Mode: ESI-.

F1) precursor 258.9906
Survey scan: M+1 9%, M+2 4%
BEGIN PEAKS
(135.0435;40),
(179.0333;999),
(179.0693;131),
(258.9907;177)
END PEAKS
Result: Likely formula C9H8O7S ([M-H]-, ion C9H7O7S-). tR 1.0 min. Energy setting: 30.
Peaks:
179.0333 = C9H7O4- loss of SO3
258.9907 = C9H7O7S- precursor
Possible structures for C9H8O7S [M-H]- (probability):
caffeic acid 3-sulfate, O=C(O)C=Cc1ccc(O)c(OS(=O)(=O)O)c1 0.17
Caffeic acid 4-O-sulfate, O=C(O)C=Cc1ccc(OS(=O)(=O)O)c(O)c1 0.17
other 0.66

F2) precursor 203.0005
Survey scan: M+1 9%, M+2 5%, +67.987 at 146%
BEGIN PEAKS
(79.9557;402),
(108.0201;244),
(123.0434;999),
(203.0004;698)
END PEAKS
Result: Likely formula C7H8O5S ([M-H]-, ion C7H7O5S-). Likely class: Organic sulfuric acids and derivatives. tR 1.2 min. Energy setting: 30.
Peaks:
108.0201 = C6H4O2-•
123.0434 = C7H7O2- loss of SO3
203.0004 = C7H7O5S- precursor
Possible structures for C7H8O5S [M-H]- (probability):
2-Methoxyphenol sulfate, COc1ccccc1OS(=O)(=O)O 0.26
3-Methoxyphenol sulfate, COc1cccc(OS(=O)(=O)O)c1 0.07
other 0.67

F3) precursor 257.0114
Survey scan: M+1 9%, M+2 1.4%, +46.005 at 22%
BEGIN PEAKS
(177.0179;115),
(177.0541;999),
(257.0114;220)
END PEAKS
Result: Likely formula C10H10O6S ([M-H]-, ion C10H9O6S-). tR 1.0 min. Energy setting: 30.
Peaks:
177.0179 = C9H5O4- loss of CH4O2S
177.0541 = C10H9O3- loss of SO3
257.0114 = C10H9O6S- precursor

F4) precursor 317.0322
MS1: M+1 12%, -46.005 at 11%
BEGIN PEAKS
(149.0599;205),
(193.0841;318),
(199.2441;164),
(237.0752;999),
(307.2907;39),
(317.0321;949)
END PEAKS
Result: The ion is C12H13O8S-. tR 1.2 min. Energy setting: 30.
Peaks:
149.0599 = C9H9O2- loss of C3H4O6S
193.0841 = C11H13O3- loss of CO5S
237.0752 = C12H13O5- loss of SO3
317.0321 = C12H13O8S- precursor

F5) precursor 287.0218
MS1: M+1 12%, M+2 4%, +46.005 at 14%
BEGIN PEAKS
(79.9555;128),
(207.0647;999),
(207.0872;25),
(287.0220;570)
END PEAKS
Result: Likely formula C11H12O7S ([M-H]-, ion C11H11O7S-). tR 1.2 min. Energy setting: 30.
Peaks:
207.0647 = C11H11O4- loss of SO3
287.0220 = C11H11O7S- precursor
Possible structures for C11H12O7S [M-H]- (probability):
O=C1CCC(Cc2ccc(OS(=O)(=O)O)c(O)c2)O1 0.22
O=C1CCC(Cc2ccc(O)c(OS(=O)(=O)O)c2)O1 0.12
other 0.66

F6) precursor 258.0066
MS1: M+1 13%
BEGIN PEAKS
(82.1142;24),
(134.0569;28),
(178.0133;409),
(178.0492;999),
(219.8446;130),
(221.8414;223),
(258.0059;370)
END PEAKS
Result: Likely formula C9H9NO6S ([M-H]-, ion C9H8NO6S-). tR 1.3 min. Energy setting: 30.
Peaks:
178.0492 = C9H8NO3- loss of SO3
258.0059 = C9H8NO6S- precursor

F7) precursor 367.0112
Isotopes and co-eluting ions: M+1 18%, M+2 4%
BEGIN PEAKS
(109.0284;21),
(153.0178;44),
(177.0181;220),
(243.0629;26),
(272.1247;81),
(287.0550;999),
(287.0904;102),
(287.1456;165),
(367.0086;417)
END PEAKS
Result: Likely formula C15H12O9S ([M-H]-, ion C15H11O9S-). tR 1.3 min. Energy setting: 30.
Peaks:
153.0178 = C7H5O4-
177.0181 = C9H5O4- loss of C6H6O5S
287.0550 = C15H11O6- loss of SO3
367.0086 = C15H11O9S- precursor

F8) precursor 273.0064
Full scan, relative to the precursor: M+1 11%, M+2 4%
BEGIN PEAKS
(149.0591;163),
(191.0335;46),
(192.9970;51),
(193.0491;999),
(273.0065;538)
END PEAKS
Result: Likely formula C10H10O7S ([M-H]-, ion C10H9O7S-). tR 1.0 min. Energy setting: 30.
Peaks:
149.0591 = C9H9O2- loss of CO5S
191.0335 = C10H7O4- loss of H2O3S
193.0491 = C10H9O4- loss of SO3
273.0065 = C10H9O7S- precursor

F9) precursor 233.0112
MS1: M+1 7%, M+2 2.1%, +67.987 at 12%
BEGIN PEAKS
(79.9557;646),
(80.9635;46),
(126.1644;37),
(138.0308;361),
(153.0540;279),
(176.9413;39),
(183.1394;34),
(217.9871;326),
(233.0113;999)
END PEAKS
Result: Likely formula C8H10O6S ([M-H]-, ion C8H9O6S-). Likely class: Organic sulfuric acids and derivatives. tR 1.2 min. Energy setting: 30.
Peaks:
80.9635 = HO3S- loss of C8H8O3
138.0308 = C7H6O3-•
153.0540 = C8H9O3- loss of SO3
217.9871 = C7H6O6S-•
233.0113 = C8H9O6S- precursor
Possible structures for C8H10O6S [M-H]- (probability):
(2,6-dimethoxyphenyl)oxidanesulfonic acid, COc1cccc(OC)c1OS(=O)(=O)O 0.19
(2,3-dimethoxyphenyl) hydrogen sulfate, COc1cccc(OS(=O)(=O)O)c1OC 0.10
other 0.71

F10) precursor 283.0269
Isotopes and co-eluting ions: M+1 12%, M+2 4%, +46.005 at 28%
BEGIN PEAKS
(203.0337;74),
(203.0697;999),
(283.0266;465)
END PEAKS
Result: Likely formula C12H12O6S ([M-H]-, ion C12H11O6S-). tR 1.1 min. Energy setting: 30.
Peaks:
203.0337 = C11H7O4- loss of CH4O2S
203.0697 = C12H11O3- loss of SO3
283.0266 = C12H11O6S- precursor

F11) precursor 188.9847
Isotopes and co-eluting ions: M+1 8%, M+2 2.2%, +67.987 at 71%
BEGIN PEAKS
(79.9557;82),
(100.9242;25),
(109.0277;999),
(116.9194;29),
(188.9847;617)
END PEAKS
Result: Likely formula C6H6O5S ([M-H]-, ion C6H5O5S-). tR 1.0 min. Energy setting: 30.
Peaks:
109.0277 = C6H5O2- loss of SO3
188.9847 = C6H5O5S- precursor
Possible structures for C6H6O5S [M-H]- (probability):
Pyrocatechol sulfate, O=S(=O)(O)Oc1ccccc1O 0.33
Quinol sulfate, O=S(=O)(O)Oc1ccc(O)cc1 0.05
other 0.62

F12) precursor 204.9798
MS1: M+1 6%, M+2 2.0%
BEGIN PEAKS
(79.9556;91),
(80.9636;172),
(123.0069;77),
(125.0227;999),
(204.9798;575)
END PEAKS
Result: Likely formula C6H6O6S ([M-H]-, ion C6H5O6S-). Likely class: Organic sulfuric acids and derivatives. tR 1.2 min. Energy setting: 30.
Peaks:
80.9636 = HO3S- loss of C6H4O3
125.0227 = C6H5O3- loss of SO3
204.9798 = C6H5O6S- precursor
Possible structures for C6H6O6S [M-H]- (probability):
Pyrogallol-2-O-sulfate, O=S(=O)(O)Oc1c(O)cccc1O 0.06
4-hydroxycatechol sulfate, O=S(=O)(O)Oc1cc(O)ccc1O 0.06
Pyrogallol-1-O-sulphate, O=S(=O)(O)Oc1cccc(O)c1O 0.04
(3,4-dihydroxyphenyl) hydrogen sulfate, O=S(=O)(O)Oc1ccc(O)c(O)c1 (in silico) 0.04
other 0.80

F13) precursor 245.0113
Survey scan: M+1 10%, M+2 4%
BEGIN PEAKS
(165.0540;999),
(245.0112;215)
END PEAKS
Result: Likely formula C9H10O6S ([M-H]-, ion C9H9O6S-). tR 0.9 min. Energy setting: 30.
Peaks:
165.0540 = C9H9O3- loss of SO3
245.0112 = C9H9O6S- precursor
Possible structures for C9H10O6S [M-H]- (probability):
Paeonol sulfate, COc1ccc(C(C)=O)c(OS(=O)(=O)O)c1 0.12
other 0.88

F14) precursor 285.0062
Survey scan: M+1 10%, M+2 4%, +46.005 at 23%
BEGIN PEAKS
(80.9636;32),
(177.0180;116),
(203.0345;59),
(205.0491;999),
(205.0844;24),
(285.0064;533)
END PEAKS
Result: Likely formula C11H10O7S ([M-H]-, ion C11H9O7S-). tR 1.2 min. Energy setting: 30.
Peaks:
177.0180 = C9H5O4- loss of C2H4O3S
205.0491 = C11H9O4- loss of SO3
285.0064 = C11H9O7S- precursor

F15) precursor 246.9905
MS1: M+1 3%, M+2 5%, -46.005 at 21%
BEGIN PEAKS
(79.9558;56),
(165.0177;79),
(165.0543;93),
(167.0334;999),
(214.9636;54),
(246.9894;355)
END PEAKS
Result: Ion formula probably C8H7O7S-. tR 1.0 min. Energy setting: 30.
Peaks:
165.0177 = C8H5O4- loss of H2O3S
167.0334 = C8H7O4- loss of SO3
246.9894 = C8H7O7S- precursor

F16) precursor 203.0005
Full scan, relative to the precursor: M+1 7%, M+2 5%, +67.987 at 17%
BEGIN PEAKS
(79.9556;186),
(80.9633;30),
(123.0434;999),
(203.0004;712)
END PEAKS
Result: Likely formula C7H8O5S ([M-H]-, ion C7H7O5S-). Likely class: Organic sulfuric acids and derivatives. tR 0.9 min. Energy setting: 30.
Peaks:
123.0434 = C7H7O2- loss of SO3
203.0004 = C7H7O5S- precursor

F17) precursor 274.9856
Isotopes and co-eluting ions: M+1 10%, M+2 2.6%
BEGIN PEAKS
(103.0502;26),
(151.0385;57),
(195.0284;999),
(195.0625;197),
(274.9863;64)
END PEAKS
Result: Likely formula C9H8O8S ([M-H]-, ion C9H7O8S-). tR 1.2 min. Energy setting: 30.
Peaks:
151.0385 = C8H7O3- loss of CO5S
195.0284 = C9H7O5- loss of SO3
274.9863 = C9H7O8S- precursor
Possible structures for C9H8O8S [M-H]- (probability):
3-[4-hydroxy-3-(sulfooxy)phenyl]-2-oxopropanoic acid, O=C(O)C(=O)Cc1ccc(O)c(OS(=O)(=O)O)c1 0.13
3-(4,5-dihydroxy-2-sulfooxyphenyl)prop-2-enoic acid, O=C(O)C=Cc1cc(O)c(O)cc1OS(=O)(=O)O 0.03
other 0.84

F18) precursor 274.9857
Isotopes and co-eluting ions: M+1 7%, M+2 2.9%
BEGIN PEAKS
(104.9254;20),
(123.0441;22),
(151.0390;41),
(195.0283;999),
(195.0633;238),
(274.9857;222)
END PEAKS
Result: Likely formula C9H8O8S ([M-H]-, ion C9H7O8S-). tR 1.1 min. Energy setting: 30.
Peaks:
151.0390 = C8H7O3- loss of CO5S
195.0283 = C9H7O5- loss of SO3
274.9857 = C9H7O8S- precursor
Possible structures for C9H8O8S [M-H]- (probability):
3-[4-hydroxy-3-(sulfooxy)phenyl]-2-oxopropanoic acid, O=C(O)C(=O)Cc1ccc(O)c(OS(=O)(=O)O)c1 0.13
3-(4,5-dihydroxy-2-sulfooxyphenyl)prop-2-enoic acid, O=C(O)C=Cc1cc(O)c(O)cc1OS(=O)(=O)O 0.03
other 0.84

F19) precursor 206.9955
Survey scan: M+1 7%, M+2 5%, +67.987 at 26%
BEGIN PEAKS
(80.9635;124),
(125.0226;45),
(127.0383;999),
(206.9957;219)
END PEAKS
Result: The ion is C6H7O6S-. This ion alone may not settle the call. tR 1.1 min. Energy setting: 30.
Peaks:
80.9635 = HO3S- loss of C6H6O3
125.0226 = C6H5O3- loss of H2O3S
127.0383 = C6H7O3- loss of SO3
206.9957 = C6H7O6S- precursor

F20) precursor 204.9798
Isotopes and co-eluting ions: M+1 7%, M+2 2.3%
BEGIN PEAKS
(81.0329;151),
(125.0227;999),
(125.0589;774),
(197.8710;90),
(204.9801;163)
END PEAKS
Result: Likely formula C6H6O6S ([M-H]-, ion C6H5O6S-). Likely class: Organic sulfuric acids and derivatives. tR 1.0 min. Energy setting: 30.
Peaks:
81.0329 = C5H5O- loss of CO5S
125.0227 = C6H5O3- loss of SO3
204.9801 = C6H5O6S- precursor

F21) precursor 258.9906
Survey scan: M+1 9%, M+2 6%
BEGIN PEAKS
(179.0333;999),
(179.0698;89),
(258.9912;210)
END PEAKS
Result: Likely formula C9H8O7S ([M-H]-, ion C9H7O7S-). tR 0.9 min. Energy setting: 30.
Peaks:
179.0333 = C9H7O4- loss of SO3
258.9912 = C9H7O7S- precursor

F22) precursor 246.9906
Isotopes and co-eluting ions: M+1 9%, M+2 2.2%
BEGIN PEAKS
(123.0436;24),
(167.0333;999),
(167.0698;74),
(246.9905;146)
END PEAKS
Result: Likely formula C8H8O7S ([M-H]-, ion C8H7O7S-). tR 1.2 min. Energy setting: 30.
Peaks:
167.0333 = C8H7O4- loss of SO3
246.9905 = C8H7O7S- precursor
Possible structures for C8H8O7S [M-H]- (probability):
2-[4-hydroxy-3-(sulfooxy)phenyl]acetic acid, O=C(O)Cc1ccc(O)c(OS(=O)(=O)O)c1 0.12
vanillic acid sulfateacid lactone, COc1cc(C(=O)O)ccc1OS(=O)(=O)O 0.07
4-methoxy-3-(sulfooxy)benzoic acid, COc1ccc(C(=O)O)cc1OS(=O)(=O)O 0.05
other 0.76

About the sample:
Species: Homo sapiens
Mass spectrometer: Thermo Q Exactive Plus Orbitrap
Method: HILIC, negative mode
Time: time point 10
Material: jejunum lumen supernatant
Sample: factor: Time point 10
Project: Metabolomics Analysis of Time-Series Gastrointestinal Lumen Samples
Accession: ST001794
